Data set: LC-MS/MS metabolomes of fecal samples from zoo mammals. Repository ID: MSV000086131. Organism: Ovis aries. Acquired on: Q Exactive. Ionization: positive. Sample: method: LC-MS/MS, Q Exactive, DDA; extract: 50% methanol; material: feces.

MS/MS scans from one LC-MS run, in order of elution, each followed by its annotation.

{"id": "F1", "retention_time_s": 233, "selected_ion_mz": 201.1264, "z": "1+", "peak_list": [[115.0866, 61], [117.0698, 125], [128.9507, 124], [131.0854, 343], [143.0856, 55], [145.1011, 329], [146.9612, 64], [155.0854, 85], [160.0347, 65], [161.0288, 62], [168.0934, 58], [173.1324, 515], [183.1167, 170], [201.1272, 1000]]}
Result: Composition C14H17O+; not identified further. Confidence 1.00.
Assigned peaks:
- 117.0698 C9H9+
- 131.0854 C10H11+
- 143.0856 C11H11+
- 145.1011 C11H13+
- 155.0854 C12H11+
- 168.0934 C13H12+•
- 173.1324 C13H17+
- 183.1167 C14H15+
- 201.1272 C14H17O+ (precursor)

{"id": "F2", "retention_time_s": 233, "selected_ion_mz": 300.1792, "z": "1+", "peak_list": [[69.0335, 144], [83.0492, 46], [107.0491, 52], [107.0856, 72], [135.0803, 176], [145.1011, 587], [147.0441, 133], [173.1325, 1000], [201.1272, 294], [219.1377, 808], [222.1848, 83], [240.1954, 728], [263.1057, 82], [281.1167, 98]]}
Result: Composition C15H26NO5+; not identified further. Confidence 0.99.
Assigned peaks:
- 69.0335 C4H5O+
- 83.0492 C5H7O+
- 107.0491 C7H7O+
- 107.0856 C8H11+
- 135.0803 C9H11O+
- 145.1011 C11H13+
- 147.0441 C9H7O2+
- 173.1325 C13H17+
- 201.1272 C14H17O+
- 219.1377 C14H19O2+
- 222.1848 C14H24NO+

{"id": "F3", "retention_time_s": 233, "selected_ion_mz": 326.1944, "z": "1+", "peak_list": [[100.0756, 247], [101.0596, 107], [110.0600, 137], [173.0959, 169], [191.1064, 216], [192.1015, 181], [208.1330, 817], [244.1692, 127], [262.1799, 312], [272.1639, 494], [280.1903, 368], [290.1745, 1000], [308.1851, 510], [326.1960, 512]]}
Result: Composition C17H28NO5+; not identified further. Confidence 0.99.
Assigned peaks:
- 100.0756 C5H10NO+
- 101.0596 C5H9O2+
- 110.0600 C6H8NO+
- 173.0959 C12H13O+
- 191.1064 C12H15O2+
- 192.1015 C11H14NO2+
- 208.1330 C12H18NO2+
- 244.1692 C16H22NO+
- 262.1799 C16H24NO2+
- 272.1639 C17H22NO2+
- 280.1903 C16H26NO3+
- 290.1745 C17H24NO3+
- 308.1851 C17H26NO4+
- 326.1960 C17H28NO5+ (precursor)
